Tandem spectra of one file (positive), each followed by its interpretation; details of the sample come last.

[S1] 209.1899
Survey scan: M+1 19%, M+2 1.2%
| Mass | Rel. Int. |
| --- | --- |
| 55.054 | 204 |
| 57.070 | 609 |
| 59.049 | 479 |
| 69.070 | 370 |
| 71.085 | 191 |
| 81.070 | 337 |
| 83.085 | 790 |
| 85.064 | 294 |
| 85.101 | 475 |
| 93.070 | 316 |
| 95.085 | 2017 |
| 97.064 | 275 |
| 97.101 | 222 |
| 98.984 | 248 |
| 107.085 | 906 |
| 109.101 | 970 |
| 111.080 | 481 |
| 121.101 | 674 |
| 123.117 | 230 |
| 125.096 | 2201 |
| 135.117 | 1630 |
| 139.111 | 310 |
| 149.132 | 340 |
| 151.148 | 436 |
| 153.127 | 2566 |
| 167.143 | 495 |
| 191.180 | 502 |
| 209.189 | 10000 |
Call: Composition C14H25O+; not identified further. It comes off at 5.5 min.
Ranked candidates for C14H26O2 [M+H-H2O]+: 2,4,7,9-Tetramethyl-5-decyne-4,7-diol, CC(C)CC(C)(O)C#CC(C)(O)CC(C)C, p=0.30 | not listed, p=0.70
Annotated peaks: 209.189 C14H25O+ (precursor) | 191.180 C14H23+ loss of H2O | 167.143 C11H19O+ loss of C3H6 | 153.127 C10H17O+ loss of C4H8 | 151.148 C11H19+ loss of C3H6O | 149.132 C11H17+ loss of C3H8O | 139.111 C9H15O+ loss of C5H10 | 135.117 C10H15+ loss of C4H10O | 125.096 C8H13O+ loss of C6H12 | 123.117 C9H15+ loss of C5H10O | 121.101 C9H13+ loss of C5H12O | 111.080 C7H11O+ loss of C7H14 | 109.101 C8H13+ loss of C6H12O | 107.085 C8H11+ loss of C6H14O | 97.101 C7H13+ loss of C7H12O | 97.064 C6H9O+ loss of C8H16 | 95.085 C7H11+ loss of C7H14O | 93.070 C7H9+ loss of C7H16O | 85.101 C6H13+ loss of C8H12O | 85.064 C5H9O+ loss of C9H16 | 83.085 C6H11+ loss of C8H14O | 81.070 C6H9+ loss of C8H16O | 71.085 C5H11+ loss of C9H14O | 69.070 C5H9+ loss of C9H16O | 59.049 C3H7O+ loss of C11H18 | 57.070 C4H9+ loss of C10H16O | 55.054 C4H7+ loss of C10H18O

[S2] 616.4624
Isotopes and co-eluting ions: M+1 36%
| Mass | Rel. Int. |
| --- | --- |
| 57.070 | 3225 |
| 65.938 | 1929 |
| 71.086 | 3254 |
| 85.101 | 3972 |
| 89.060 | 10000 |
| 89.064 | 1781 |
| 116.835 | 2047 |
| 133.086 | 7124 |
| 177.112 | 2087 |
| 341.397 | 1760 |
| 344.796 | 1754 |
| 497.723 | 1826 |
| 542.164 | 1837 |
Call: C30H66NO11+; most likely C30H62O11 as [M+NH4]+. No structure assigned. Likely class: Organooxygen compounds. It comes off at 5.5 min.
Ranked candidates for C30H62O11 [M+NH4]+: CCCCCCCCCCOCCOCCOCCOCCOCCOCCOCCOCCOCCOCCO, p=0.48 | CC(C)CCCCCCCOCCOCCOCCOCCOCCOCCOCCOCCOCCOCCO (in silico), p=0.03 | not listed, p=0.49
Annotated peaks: 177.112 C8H17O4+ | 133.086 C6H13O3+ | 89.060 C4H9O2+ | 85.101 C6H13+ | 71.086 C5H11+ | 57.070 C4H9+

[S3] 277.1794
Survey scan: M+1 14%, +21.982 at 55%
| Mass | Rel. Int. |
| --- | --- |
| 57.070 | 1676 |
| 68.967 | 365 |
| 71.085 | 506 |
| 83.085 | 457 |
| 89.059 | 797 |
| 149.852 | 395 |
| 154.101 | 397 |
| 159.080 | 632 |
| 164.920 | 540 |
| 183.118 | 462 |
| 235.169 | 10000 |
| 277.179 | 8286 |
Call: Best ion formula, uncertain: C17H25O3+. It comes off at 5.6 min.
Annotated peaks: 277.179 C17H25O3+ (precursor) | 235.169 C15H23O2+ loss of C2H2O | 159.080 C11H11O+ loss of C6H14O2 | 83.085 C6H11+ loss of C11H14O3 | 71.085 C5H11+ | 57.070 C4H9+

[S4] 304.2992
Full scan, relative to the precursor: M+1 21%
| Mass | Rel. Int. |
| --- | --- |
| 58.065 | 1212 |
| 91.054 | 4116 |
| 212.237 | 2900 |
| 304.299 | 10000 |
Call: [M]+ of C21H38N: Benzododecinium, CCCCCCCCCCCC[N+](C)(C)Cc1ccccc1, or an isomer much like it. Likely class: Benzene and substituted derivatives. It comes off at 5.7 min.
Ranked candidates for C21H38N [M]+: Benzododecinium, CCCCCCCCCCCC[N+](C)(C)Cc1ccccc1, p=0.97 | not listed, p=0.03
Annotated peaks: 304.299 C21H38N+ (precursor) | 212.237 C14H30N+ loss of C7H8 | 91.054 C7H7+ | 58.065 C3H8N+

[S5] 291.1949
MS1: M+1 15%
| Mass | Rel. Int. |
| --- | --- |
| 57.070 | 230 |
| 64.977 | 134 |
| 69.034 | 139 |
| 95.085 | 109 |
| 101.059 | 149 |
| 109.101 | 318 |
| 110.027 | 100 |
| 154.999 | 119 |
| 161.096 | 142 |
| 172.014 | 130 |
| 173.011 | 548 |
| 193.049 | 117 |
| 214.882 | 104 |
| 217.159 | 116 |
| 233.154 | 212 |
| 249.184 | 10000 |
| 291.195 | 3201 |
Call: Composition C18H27O3+; not identified further. It comes off at 5.7 min.
Annotated peaks: 291.195 C18H27O3+ (precursor) | 249.184 C16H25O2+ loss of C2H2O

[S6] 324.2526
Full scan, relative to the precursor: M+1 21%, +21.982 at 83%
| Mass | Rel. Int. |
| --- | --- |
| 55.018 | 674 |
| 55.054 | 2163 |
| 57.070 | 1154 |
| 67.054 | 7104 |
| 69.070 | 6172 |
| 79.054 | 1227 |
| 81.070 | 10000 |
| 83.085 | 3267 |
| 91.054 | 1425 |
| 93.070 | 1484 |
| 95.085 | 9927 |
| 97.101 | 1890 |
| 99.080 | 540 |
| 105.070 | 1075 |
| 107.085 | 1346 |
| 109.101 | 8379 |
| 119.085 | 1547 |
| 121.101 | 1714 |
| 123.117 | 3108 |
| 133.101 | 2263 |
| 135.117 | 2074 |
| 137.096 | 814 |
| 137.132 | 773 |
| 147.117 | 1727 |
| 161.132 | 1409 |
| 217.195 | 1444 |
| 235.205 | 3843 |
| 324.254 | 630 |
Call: Composition C19H34NO3+; not identified further. It comes off at 5.7 min.
Annotated peaks: 324.254 C19H34NO3+ (precursor) | 235.205 C16H27O+ loss of C3H7NO2 | 217.195 C16H25+ loss of C3H9NO3 | 161.132 C12H17+ loss of C7H17NO3 | 147.117 C11H15+ loss of C8H19NO3 | 137.132 C10H17+ loss of C9H17NO3 | 137.096 C9H13O+ loss of C10H21NO2 | 135.117 C10H15+ loss of C9H19NO3 | 133.101 C10H13+ loss of C9H21NO3 | 123.117 C9H15+ | 121.101 C9H13+ | 119.085 C9H11+ | 109.101 C8H13+ | 107.085 C8H11+ | 105.070 C8H9+ | 99.080 C6H11O+ | 97.101 C7H13+ | 95.085 C7H11+ | 93.070 C7H9+ | 91.054 C7H7+ | 83.085 C6H11+ | 81.070 C6H9+ | 79.054 C6H7+ | 69.070 C5H9+ | 67.054 C5H7+ | 57.070 C4H9+ | 55.054 C4H7+ | 55.018 C3H3O+

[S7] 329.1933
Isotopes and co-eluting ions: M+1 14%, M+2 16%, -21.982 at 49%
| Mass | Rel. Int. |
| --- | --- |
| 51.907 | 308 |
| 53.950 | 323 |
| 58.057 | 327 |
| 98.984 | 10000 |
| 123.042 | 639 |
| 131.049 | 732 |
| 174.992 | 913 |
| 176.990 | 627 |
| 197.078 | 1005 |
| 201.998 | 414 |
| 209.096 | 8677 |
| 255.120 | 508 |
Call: Unknown. It comes off at 5.8 min.

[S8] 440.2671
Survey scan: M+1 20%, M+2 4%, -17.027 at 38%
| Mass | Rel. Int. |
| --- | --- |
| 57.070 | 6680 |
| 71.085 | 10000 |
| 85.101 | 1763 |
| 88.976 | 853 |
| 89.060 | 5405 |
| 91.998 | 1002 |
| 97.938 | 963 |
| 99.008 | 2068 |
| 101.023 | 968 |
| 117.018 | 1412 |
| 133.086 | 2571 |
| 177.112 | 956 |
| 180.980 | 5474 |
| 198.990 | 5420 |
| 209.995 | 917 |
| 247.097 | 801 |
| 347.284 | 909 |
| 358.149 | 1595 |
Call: C20H38O7S, [M+NH4]+: Docusate or an isomer (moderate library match). CCCCC(CC)COC(=O)CC(C(=O)OCC(CC)CCCC)S(=O)(=O)O. Compound class: Lipids and lipid-like molecules > Fatty Acyls. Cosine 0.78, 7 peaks. It comes off at 5.8 min.
Annotated peaks: 198.990 C4H7O7S+ | 180.980 C4H5O6S+ | 117.018 C4H5O4+ | 101.023 C4H5O3+ | 99.008 C4H3O3+ | 71.085 C5H11+ | 57.070 C4H9+

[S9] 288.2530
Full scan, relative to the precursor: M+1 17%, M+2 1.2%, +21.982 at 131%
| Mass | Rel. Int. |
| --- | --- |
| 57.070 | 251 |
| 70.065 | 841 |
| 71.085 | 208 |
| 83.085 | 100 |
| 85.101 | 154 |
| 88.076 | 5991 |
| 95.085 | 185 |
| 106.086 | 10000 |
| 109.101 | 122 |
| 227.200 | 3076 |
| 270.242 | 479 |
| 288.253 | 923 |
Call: Putatively Lauryl diethanolamide (C16H33NO3, [M+H]+): CCCCCCCCCCCC(=O)N(CCO)CCO Branching and double-bond position are not determined by this spectrum. Class: Lipids and lipid-like molecules / Fatty Acyls. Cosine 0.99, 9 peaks. It comes off at 5.8 min.
Annotated peaks: 288.253 C16H34NO3+ (precursor) | 270.242 C16H32NO2+ loss of H2O | 227.200 C14H27O2+ loss of C2H7NO | 109.101 C8H13+ loss of C8H21NO3 | 106.086 C4H12NO2+ loss of C12H22O | 95.085 C7H11+ loss of C9H23NO3 | 88.076 C4H10NO+ | 85.101 C6H13+ | 83.085 C6H11+ | 71.085 C5H11+ | 70.065 C4H8N+

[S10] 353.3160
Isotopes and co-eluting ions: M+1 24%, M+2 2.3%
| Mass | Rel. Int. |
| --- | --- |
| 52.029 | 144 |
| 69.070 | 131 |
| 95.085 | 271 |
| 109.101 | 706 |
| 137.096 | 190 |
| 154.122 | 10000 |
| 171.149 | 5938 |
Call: Composition C21H41N2O2+; not identified further. It comes off at 5.8 min.
Annotated peaks: 171.149 C9H19N2O+ loss of C12H22O | 154.122 C9H16NO+ loss of C12H25NO | 109.101 C8H13+

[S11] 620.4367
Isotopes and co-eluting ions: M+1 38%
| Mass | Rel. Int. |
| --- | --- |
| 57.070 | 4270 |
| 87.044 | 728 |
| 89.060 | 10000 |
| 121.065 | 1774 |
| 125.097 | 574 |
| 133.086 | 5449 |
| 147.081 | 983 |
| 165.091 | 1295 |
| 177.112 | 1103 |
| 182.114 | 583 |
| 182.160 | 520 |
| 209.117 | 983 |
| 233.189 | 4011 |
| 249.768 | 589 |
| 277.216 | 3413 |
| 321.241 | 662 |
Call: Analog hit: Nonoxynol-9 | CCCCCCCCCc1ccc(OCCOCCOCCOCCOCCOCCOCCOCCOCCO)cc1 | [M+NH4]+ | delta -14.0157 | -CH2. (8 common, 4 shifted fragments) Likely C32H58O10, observed as [M+NH4]+. Probably one CH2 fewer (demethylated form or lower homolog); the site is not known. Treat the relationship as a lead only. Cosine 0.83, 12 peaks. It comes off at 5.9 min.
Annotated peaks: 321.241 C20H33O3+ | 277.216 C18H29O2+ | 233.189 C16H25O+ | 209.117 C12H17O3+ | 177.112 C8H17O4+ | 165.091 C10H13O2+ | 147.081 C10H11O+ | 133.086 C6H13O3+ | 121.065 C8H9O+ | 89.060 C4H9O2+ | 87.044 C4H7O2+ | 57.070 C4H9+

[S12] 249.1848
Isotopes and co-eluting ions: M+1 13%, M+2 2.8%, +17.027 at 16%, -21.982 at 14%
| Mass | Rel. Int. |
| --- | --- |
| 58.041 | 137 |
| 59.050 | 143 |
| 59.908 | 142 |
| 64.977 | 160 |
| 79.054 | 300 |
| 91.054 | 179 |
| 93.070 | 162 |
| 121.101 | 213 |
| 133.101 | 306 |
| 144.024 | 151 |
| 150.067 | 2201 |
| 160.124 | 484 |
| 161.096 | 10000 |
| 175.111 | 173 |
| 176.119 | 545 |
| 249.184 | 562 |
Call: Composition C16H25O2+; not identified further. It comes off at 5.9 min.
Annotated peaks: 249.184 C16H25O2+ (precursor) | 161.096 C11H13O+ loss of C5H12O | 150.067 C9H10O2+•

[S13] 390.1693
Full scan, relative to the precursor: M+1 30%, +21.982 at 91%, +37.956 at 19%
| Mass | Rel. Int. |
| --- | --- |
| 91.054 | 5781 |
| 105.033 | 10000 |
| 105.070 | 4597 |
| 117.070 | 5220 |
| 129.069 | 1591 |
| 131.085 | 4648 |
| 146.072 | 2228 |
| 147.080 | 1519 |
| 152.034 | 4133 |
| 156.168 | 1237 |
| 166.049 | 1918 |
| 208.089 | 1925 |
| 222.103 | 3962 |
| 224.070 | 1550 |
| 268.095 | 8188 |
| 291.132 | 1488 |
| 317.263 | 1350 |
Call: Composition C24H24NO4+; not identified further. It comes off at 6.0 min.
Annotated peaks: 268.095 C16H14NO3+ loss of C8H10O | 224.070 C14H10NO2+ loss of C10H14O2 | 222.103 C16H14O+• | 208.089 C15H12O+• | 166.049 C8H8NO3+ | 152.034 C7H6NO3+ | 147.080 C10H11O+ | 146.072 C10H10O+• | 131.085 C10H11+ | 129.069 C10H9+ | 117.070 C9H9+ | 105.070 C8H9+ | 105.033 C7H5O+ | 91.054 C7H7+

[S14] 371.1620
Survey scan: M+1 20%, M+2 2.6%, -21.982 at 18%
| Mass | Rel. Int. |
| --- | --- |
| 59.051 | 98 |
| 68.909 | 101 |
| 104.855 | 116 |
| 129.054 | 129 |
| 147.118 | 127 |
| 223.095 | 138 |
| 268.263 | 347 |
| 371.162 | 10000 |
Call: Unassigned. It comes off at 6.0 min.

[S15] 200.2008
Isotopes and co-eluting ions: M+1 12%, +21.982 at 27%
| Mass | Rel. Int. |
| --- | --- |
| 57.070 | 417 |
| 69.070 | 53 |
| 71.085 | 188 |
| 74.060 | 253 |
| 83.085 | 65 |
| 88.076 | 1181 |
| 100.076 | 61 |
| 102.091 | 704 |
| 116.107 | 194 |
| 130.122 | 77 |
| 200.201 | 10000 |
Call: Composition C12H26NO+; not identified further. Likely class: Fatty Acyls. It comes off at 6.0 min.
Annotated peaks: 200.201 C12H26NO+ (precursor) | 130.122 C7H16NO+ loss of C5H10 | 116.107 C6H14NO+ loss of C6H12 | 102.091 C5H12NO+ loss of C7H14 | 100.076 C5H10NO+ loss of C7H16 | 88.076 C4H10NO+ loss of C8H16 | 83.085 C6H11+ loss of C6H15NO | 74.060 C3H8NO+ loss of C9H18 | 71.085 C5H11+ loss of C7H15NO | 69.070 C5H9+ loss of C7H17NO | 57.070 C4H9+ loss of C8H17NO

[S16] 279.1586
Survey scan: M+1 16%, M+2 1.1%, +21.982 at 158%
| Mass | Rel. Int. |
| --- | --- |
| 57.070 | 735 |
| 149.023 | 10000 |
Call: Composition C16H23O4+; not identified further. Likely class: Benzene and substituted derivatives. May be an in-source fragment. It comes off at 6.0 min.
Annotated peaks: 149.023 C8H5O3+ loss of C8H18O | 57.070 C4H9+

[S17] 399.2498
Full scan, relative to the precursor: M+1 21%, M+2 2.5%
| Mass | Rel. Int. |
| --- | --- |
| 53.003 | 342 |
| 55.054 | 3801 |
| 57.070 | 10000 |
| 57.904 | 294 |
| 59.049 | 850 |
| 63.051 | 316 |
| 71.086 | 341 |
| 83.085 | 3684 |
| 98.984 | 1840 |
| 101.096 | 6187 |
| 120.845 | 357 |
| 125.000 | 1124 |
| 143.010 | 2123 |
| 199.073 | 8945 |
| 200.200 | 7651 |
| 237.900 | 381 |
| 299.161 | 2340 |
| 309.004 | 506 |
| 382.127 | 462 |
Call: C18H39O7P, seen as [M+H]+; assigned to Tri(butoxyethyl)phosphate, CCCCOCCOP(=O)(OCCOCCCC)OCCOCCCC. Likely class: Organic phosphoric acids and derivatives. It comes off at 6.0 min.
Ranked candidates for C18H39O7P [M+H]+: Tri(butoxyethyl)phosphate, CCCCOCCOP(=O)(OCCOCCCC)OCCOCCCC, p=0.95 | not listed, p=0.05
Annotated peaks: 299.161 C12H28O6P+ loss of C6H12O | 199.073 C6H16O5P+ | 143.010 C2H8O5P+ | 125.000 C2H6O4P+ | 101.096 C6H13O+ | 98.984 H4O4P+ | 83.085 C6H11+ | 59.049 C3H7O+ | 57.070 C4H9+ | 55.054 C4H7+

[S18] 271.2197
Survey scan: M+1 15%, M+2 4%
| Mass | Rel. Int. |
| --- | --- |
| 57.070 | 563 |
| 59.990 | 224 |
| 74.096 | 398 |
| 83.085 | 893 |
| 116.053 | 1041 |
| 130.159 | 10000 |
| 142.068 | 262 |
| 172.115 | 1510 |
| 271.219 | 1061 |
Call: C15H31N2S+; most likely C15H30N2S as [M+H]+. No structure assigned. Likely class: Thioureas. It comes off at 6.0 min.
Ranked candidates for C15H30N2S [M+H]+: 1,1-dibutyl-3-cyclohexylthiourea, CCCCN(CCCC)C(=S)NC1CCCCC1, p=0.36 | 3-cyclohexyl-1,1-bis(2-methylpropyl)thiourea, CC(C)CN(CC(C)C)C(=S)NC1CCCCC1, p=0.15 | not listed, p=0.49
Annotated peaks: 271.219 C15H31N2S+ (precursor) | 172.115 C9H18NS+ loss of C6H13N | 130.159 C8H20N+ loss of C7H11NS | 116.053 C5H10NS+ loss of C10H21N | 83.085 C6H11+ loss of C9H20N2S | 57.070 C4H9+

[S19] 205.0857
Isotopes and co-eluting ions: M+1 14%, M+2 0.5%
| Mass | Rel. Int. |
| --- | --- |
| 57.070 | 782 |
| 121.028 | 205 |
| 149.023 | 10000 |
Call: Composition C12H13O3+; not identified further. It comes off at 6.1 min.
Ranked candidates for C12H14O4 [M+H-H2O]+: Monobutyl phthalate, CCCCOC(=O)c1ccccc1C(=O)O, p=0.30 | not listed, p=0.70
Annotated peaks: 149.023 C8H5O3+ loss of C4H8 | 57.070 C4H9+ loss of C8H4O3

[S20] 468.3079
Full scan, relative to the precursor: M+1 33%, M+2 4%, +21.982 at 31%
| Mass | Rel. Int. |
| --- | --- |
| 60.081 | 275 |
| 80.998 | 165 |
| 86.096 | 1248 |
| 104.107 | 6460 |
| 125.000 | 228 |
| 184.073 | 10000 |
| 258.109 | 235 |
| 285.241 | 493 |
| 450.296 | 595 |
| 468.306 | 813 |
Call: LPC 14:0, C22H46NO7P, [M+H]+; lysophosphatidylcholine by its class-specific fragments. Branching and the place of the chain on the backbone are not determined. It comes off at 6.1 min.
Annotated peaks: 468.306 C22H47NO7P+ (precursor) | 450.296 C22H45NO6P+ loss of H2O | 285.241 C17H33O3+ loss of C5H14NO4P | 184.073 C5H15NO4P+ | 104.107 C5H14NO+ | 86.096 C5H12N+

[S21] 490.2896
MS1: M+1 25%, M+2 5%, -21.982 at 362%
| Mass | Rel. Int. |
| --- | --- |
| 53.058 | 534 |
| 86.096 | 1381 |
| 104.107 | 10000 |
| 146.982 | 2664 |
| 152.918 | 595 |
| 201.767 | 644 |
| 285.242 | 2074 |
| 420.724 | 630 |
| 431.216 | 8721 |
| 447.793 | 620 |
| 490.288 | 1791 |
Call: [M+Na]+ of LPC 14:0, C22H46NO7P; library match, given at the level the spectrum supports. Compound class: lysophosphatidylcholine. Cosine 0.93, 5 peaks. It comes off at 6.2 min.
Annotated peaks: 490.288 C22H46NNaO7P+ (precursor) | 431.216 C19H37NaO7P+ loss of C3H9N | 285.242 C17H33O3+ | 146.982 C2H5NaO4P+ | 104.107 C5H14NO+ | 86.096 C5H12N+

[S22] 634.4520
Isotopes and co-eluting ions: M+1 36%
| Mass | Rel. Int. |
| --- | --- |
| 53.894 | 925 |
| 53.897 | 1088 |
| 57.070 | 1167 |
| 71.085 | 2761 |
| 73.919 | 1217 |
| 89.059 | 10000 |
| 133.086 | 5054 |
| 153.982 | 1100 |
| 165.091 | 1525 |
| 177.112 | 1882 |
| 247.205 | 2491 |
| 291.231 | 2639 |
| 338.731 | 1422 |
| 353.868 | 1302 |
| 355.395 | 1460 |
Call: Formula C33H60O10, ion [M+NH4]+. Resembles Nonoxynol-9 (CCCCCCCCCc1ccc(OCCOCCOCCOCCOCCOCCOCCOCCOCCO)cc1) but not peak for peak; possibly an isomer. Class: Phenol ethers. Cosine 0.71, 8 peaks. It comes off at 6.3 min.
Annotated peaks: 291.231 C19H31O2+ | 247.205 C17H27O+ | 177.112 C8H17O4+ | 165.091 C10H13O2+ | 133.086 C6H13O3+ | 89.059 C4H9O2+ | 71.085 C5H11+ | 57.070 C4H9+

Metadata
Organism or sample type: Homo sapiens
Acquired on: Thermo Q Exactive Orbitrap
Preparation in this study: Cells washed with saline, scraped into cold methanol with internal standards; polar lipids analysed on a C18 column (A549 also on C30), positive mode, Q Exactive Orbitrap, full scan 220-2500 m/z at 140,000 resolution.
Strain: A549
Method: reversed phase C18, positive mode
Treatment: 13C3 serine tracer
Time: 24 hours
Genotype: wild type
Material: lung cancer cells
Data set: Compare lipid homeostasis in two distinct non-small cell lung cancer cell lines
